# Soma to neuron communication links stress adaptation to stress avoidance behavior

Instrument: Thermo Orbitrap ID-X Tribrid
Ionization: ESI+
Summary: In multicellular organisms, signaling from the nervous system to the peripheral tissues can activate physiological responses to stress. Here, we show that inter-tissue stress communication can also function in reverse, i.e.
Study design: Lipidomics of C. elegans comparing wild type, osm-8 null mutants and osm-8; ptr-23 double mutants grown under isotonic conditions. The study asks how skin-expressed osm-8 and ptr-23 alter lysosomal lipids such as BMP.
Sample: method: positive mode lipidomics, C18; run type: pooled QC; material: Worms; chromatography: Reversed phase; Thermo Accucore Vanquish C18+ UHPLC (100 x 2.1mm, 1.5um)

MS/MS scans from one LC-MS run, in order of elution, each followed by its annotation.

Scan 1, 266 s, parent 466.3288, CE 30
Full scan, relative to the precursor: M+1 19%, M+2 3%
VERY STRONG (50-100%): 294.3153 [C20H40N+]. STRONG (15-50%): 312.3262 [C20H42NO+]	448.3237	466.3275 [C23H49NO6P+ precursor]. MEDIUM (4-15%): 88.1123 [C5H14N+]	155.0101 [C3H8O5P+]	295.3190	392.2932	456.7392.
-> Likely formula C23H48NO6P ([M+H]+, ion C23H49NO6P+). Likely class: Glycerophospholipids. Estimated probability 0.97.

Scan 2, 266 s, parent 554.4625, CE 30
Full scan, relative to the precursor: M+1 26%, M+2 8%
VERY STRONG (50-100%): 89.0598	133.0860. STRONG (15-50%): 59.0603	85.1013 [C6H13+]	88.1121	177.1115.
-> Composition C29H64NO8+; not identified further. Likely class: Organooxygen compounds. Estimated probability 1.00.

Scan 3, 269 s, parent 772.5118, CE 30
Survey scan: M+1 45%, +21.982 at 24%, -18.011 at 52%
VERY STRONG (50-100%): 184.0732 [C5H15NO4P+]. MEDIUM (4-15%): 184.0523.
-> [M+H]+ of PS 35:3, C41H74NO10P. Estimated probability 0.95.

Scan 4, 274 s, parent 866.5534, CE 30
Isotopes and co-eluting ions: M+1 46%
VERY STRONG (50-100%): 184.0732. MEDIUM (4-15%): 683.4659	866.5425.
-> No annotation.

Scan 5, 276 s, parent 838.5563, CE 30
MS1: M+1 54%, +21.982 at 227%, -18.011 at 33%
VERY STRONG (50-100%): 184.0731 [C5H15NO4P+]. MEDIUM (4-15%): 185.0770	657.4525.
-> Composition C46H81NO10P+; not identified further. Likely class: Glycerophospholipids. Estimated probability 0.97.

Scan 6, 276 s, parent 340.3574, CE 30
VERY STRONG (50-100%): 340.3560 [C22H46NO+ precursor]. STRONG (15-50%): 62.0600 [C2H8NO+]	102.1279 [C6H16N+]	284.2947 [C18H38NO+ loss of C4H8]	298.3103 [C19H40NO+ loss of C3H6]. MEDIUM (4-15%): 83.0860 [C6H11+]	109.0647	123.1181	170.9966.
-> Composition C22H46NO+; not identified further. Estimated probability 0.99.
Chance of each structure for C22H45NO [M+H]+: 0.08 N,N-di(propan-2-yl)hexadecanamide, CCCCCCCCCCCCCCCC(=O)N(C(C)C)C(C)C; 0.07 N-hexylhexadecanamide, CCCCCCCCCCCCCCCC(=O)NCCCCCC; 0.85 something else

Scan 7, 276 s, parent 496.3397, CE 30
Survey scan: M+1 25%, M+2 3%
VERY STRONG (50-100%): 355.3203 [C22H43O3+]. MEDIUM (4-15%): 59.0603	62.0599 [C2H8NO+]	88.1119 [C5H14N+]	89.0595	133.0856	155.0102 [C3H8O5P+]	283.1749	324.3262 [C21H42NO+]	356.3239.
-> LPE 19:0, C24H50NO7P, [M+H]+; lysophosphatidylethanolamine by its class-specific fragments.

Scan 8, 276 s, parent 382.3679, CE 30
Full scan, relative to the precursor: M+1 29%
VERY STRONG (50-100%): 62.0599 [C2H8NO+]	283.2627 [C18H35O2+ loss of C6H13N]	300.2894 [C18H38NO2+ loss of C6H10]	382.3682 [C24H48NO2+ precursor]. STRONG (15-50%): 83.0855 [C6H11+]. MEDIUM (4-15%): 55.0542 [C4H7+]	126.1284 [C8H16N+]	284.2655.
-> N-acylethanolamine; NAE 22:1; C24H47NO2; [M+H]+.

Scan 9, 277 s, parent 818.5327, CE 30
VERY STRONG (50-100%): 184.0732 [C5H15NO4P+].
-> [M+H]+ of PC 38:8;O, C46H76NO9P. Estimated probability 0.94.

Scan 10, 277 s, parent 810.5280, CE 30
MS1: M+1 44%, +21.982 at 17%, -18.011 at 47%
VERY STRONG (50-100%): 184.0731 [C5H15NO4P+]. MEDIUM (4-15%): 86.0966 [C5H12N+].
-> Composition C44H77NO10P+; not identified further. Likely class: Glycerophospholipids. Estimated probability 0.98.
Chance of each structure: 0.16 PC(DiMe(9,3)/DiMe(9,3)), CCCc1oc(CCCCCCCCC(=O)OCC(COP(=O)(O)OCC[N+](C)(C)C)OC(=O)CCCCCCCCc2oc(CCC)c(C)c2C)c(C)c1C as [M]+; 0.05 CCCCCC(=O)C=CC=CCCCCCCCC(=O)OCC(COP(=O)(O)OCC[N+](C)(C)C)OC(=O)CCCCCCCCc1oc(CCC)c(C)c1C as [M+H]+; 0.05 CCCCCC(=O)C=CC=CCCCCCCCC(=O)OC(COC(=O)CCCCCCCCc1oc(CCC)c(C)c1C)COP(=O)(O)OCC[N+](C)(C)C as [M+H]+; 0.04 CCCCCC=CCC1C=CC(=O)C1=CC1OC1CCCC(=O)OC(COC(=O)CCCCCCCCCCCCCCC)COP(=O)(O)OCC[N+](C)(C)C as [M]+; 0.04 CCC=CCC=CC=CC(O)CCCCCCCC(=O)OC(COC(=O)CCCCCCCCc1oc(CCC)c(C)c1C)COP(=O)(O)OCC[N+](C)(C)C as [M+H]+; 0.66 something else

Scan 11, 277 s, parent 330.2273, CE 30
VERY STRONG (50-100%): 97.0646 [C6H9O+]	167.2023	169.0861 [C9H13O3+]	303.9437.
-> Composition C17H32NO5+; not identified further. Estimated probability 0.97.

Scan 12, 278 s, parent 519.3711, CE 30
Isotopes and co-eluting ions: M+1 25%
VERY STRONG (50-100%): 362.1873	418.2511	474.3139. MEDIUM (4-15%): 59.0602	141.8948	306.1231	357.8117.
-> No confident match or formula.

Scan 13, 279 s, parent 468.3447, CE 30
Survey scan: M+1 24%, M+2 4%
VERY STRONG (50-100%): 62.0599 [C2H8NO+]	75.0439 [C3H7O2+]. STRONG (15-50%): 57.0698 [C4H9+]	71.0854 [C5H11+]	85.1010 [C6H13+]	88.1118 [C5H14N+]	89.0595	98.9839 [H4O4P+]	133.0857	142.0260 [C2H9NO4P+]	155.0101 [C3H8O5P+]	173.0207 [C3H10O6P+]	283.1748	327.3253 [C21H43O2+]	425.3027 [C21H46O6P+ loss of C2H5N]. MEDIUM (4-15%): 57.0334 [C3H5O+]	83.0854 [C6H11+]	97.1010 [C7H13+].
-> Composition C23H51NO6P+; not identified further. Likely class: Glycerophospholipids. Estimated probability 1.00.

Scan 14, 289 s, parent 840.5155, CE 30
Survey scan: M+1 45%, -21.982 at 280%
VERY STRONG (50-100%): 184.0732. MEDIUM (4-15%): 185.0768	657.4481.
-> Composition C46H76NNaO9P+; not identified further. Likely class: Glycerophospholipids. Another ion of the same compound would help confirm this. Estimated probability 0.92.

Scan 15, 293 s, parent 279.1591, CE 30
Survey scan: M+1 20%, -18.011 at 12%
VERY STRONG (50-100%): 149.0231 [C8H5O3+]. MEDIUM (4-15%): 57.0699 [C4H9+]	69.0699 [C5H9+]	83.0855 [C6H11+]	97.1012 [C7H13+]	111.1163 [C8H15+].
-> Composition C16H23O4+; not identified further. Likely class: Benzene and substituted derivatives. Estimated probability 1.00.

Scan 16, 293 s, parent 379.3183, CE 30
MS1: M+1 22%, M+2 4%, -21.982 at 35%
VERY STRONG (50-100%): 379.3182 [C22H44NaO3+ precursor]. MEDIUM (4-15%): 59.0602	60.9249	83.0102 [C2H4NaO2+]	109.1011 [C8H13+]. WEAK (0-4%): 78.0363	97.0648 [C6H9O+].
-> Likely formula C22H44O3 ([M+Na]+, ion C22H44NaO3+). Another ion of the same compound would help confirm this. Estimated probability 0.91.

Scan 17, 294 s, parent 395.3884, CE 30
VERY STRONG (50-100%): 69.0696 [C5H9+]	109.1012 [C8H13+]	111.1165 [C8H15+]	123.1168 [C9H15+]. STRONG (15-50%): 65.9865	83.0855 [C6H11+]	85.0647 [C5H9O+]	95.0856 [C7H11+]	97.1005 [C7H13+]	120.0573	337.2764	372.3657.
-> Composition C26H51O2+; not identified further. Estimated probability 0.98.

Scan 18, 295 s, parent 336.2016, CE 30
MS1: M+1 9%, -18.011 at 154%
VERY STRONG (50-100%): 97.0644 [C6H9O+]	101.0602 [C5H9O2+]	115.0751 [C6H11O2+]	123.0800 [C8H11O+]	214.0443	233.2835.
-> Composition C15H30NO7+; not identified further. Estimated probability 0.92.

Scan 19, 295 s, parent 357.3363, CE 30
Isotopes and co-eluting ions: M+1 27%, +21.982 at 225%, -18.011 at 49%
VERY STRONG (50-100%): 61.0283 [C2H5O2+]	83.0854 [C6H11+]	97.1011 [C7H13+]	111.1168 [C8H15+]. STRONG (15-50%): 57.0699 [C4H9+]	69.0699 [C5H9+]	71.0856 [C5H11+]	85.1013 [C6H13+]	125.1314 [C9H17+]. MEDIUM (4-15%): 59.0602	66.0330	209.0787	250.7166.
-> Likely formula C22H44O3 ([M+H]+, ion C22H45O3+). Estimated probability 0.98.
Chance of each structure for C22H44O3 [M+H]+: 0.23 20-hydroxyicosyl acetate, CC(=O)OCCCCCCCCCCCCCCCCCCCCO; 0.77 something else

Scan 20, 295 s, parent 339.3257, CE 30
VERY STRONG (50-100%): 83.0854 [C6H11+]	97.1011 [C7H13+]	111.1168 [C8H15+]. STRONG (15-50%): 57.0698 [C4H9+]	69.0699 [C5H9+]	89.0501	125.1319 [C9H17+].
-> Composition C22H43O2+; not identified further. Estimated probability 1.00.

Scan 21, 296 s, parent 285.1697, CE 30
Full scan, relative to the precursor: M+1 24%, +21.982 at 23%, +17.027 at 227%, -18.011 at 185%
VERY STRONG (50-100%): 123.0796 [C8H11O+]	232.9238.
-> Composition C15H25O5+; not identified further. Another ion of the same compound would help confirm this. Estimated probability 0.92.

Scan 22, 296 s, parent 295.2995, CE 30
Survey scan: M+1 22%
VERY STRONG (50-100%): 57.0335 [C3H5O+]	95.0853 [C7H11+]	97.1011 [C7H13+]	109.1012 [C8H13+]	123.1171 [C9H15+]. STRONG (15-50%): 69.0700 [C5H9+]	83.0852 [C6H11+]	123.0811	277.2890 [C20H37+ loss of H2O]	295.3017 [C20H39O+ precursor].
-> Composition C20H39O+; not identified further. Estimated probability 0.99.

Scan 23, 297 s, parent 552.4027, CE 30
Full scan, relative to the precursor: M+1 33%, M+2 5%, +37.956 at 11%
VERY STRONG (50-100%): 104.1069 [C5H14NO+]	184.0732 [C5H15NO4P+]. STRONG (15-50%): 552.4014 [C28H59NO7P+ precursor]. MEDIUM (4-15%): 86.0965 [C5H12N+]	88.1120 [C5H14N+]	173.9986	229.2248	347.8526	469.3564	534.3928	535.3932.
-> LPC 20:0, C28H58NO7P, [M+H]+; lysophosphatidylcholine by its class-specific fragments.

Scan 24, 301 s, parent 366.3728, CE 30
VERY STRONG (50-100%): 284.2946 [C18H38NO+ loss of C6H10]	366.3733 [C24H48NO+ precursor]. MEDIUM (4-15%): 69.0697 [C5H9+]	213.0398	240.1646	285.2963.
-> Composition C24H48NO+; not identified further. Estimated probability 0.97.
Chance of each structure for C24H47NO [M+H]+: 0.09 N-cyclohexyloctadecanamide, CCCCCCCCCCCCCCCCCC(=O)NC1CCCCC1; 0.05 N-cyclohexyl-7-ethyl-2-pentylundecanamide, CCCCCC(CCCCC(CC)CCCC)C(=O)NC1CCCCC1; 0.86 something else

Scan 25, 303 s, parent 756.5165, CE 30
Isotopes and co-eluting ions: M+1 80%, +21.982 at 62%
VERY STRONG (50-100%): 184.0732 [C5H15NO4P+]. MEDIUM (4-15%): 84.0807 [C5H10N+]	216.1228 [C10H18NO4+]	615.4963 [C39H67O5+]	756.5131 [C41H75NO9P+ precursor].
-> Composition C41H75NO9P+; not identified further. Likely class: Glycerophospholipids. Estimated probability 0.95.

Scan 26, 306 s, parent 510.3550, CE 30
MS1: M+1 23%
VERY STRONG (50-100%): 369.3359 [C23H45O3+]. MEDIUM (4-15%): 62.0601 [C2H8NO+]	155.0104 [C3H8O5P+]	338.3420 [C22H44NO+]	370.3408.
-> [M+H]+ of LPE 20:0, C25H52NO7P (rule-based lipid annotation). Branching and the place of the chain on the backbone are not determined.

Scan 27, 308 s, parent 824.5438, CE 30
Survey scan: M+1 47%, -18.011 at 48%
VERY STRONG (50-100%): 184.0731 [C5H15NO4P+].
-> Composition C45H79NO10P+; not identified further. Estimated probability 1.00.

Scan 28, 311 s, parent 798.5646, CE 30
VERY STRONG (50-100%): 184.0731 [C5H15NO4P+]. MEDIUM (4-15%): 185.0770.
-> [M+H]+ of PC 36:4;O, C44H80NO9P. Estimated probability 0.97.

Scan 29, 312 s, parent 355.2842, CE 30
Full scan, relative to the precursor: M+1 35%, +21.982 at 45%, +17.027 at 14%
VERY STRONG (50-100%): 113.0230 [C5H5O3+]	131.0336 [C5H7O4+]. MEDIUM (4-15%): 57.0699 [C4H9+]	71.0854 [C5H11+].
-> Likely formula C21H38O4 ([M+H]+, ion C21H39O4+). Likely class: Fatty Acyls. Estimated probability 0.98.
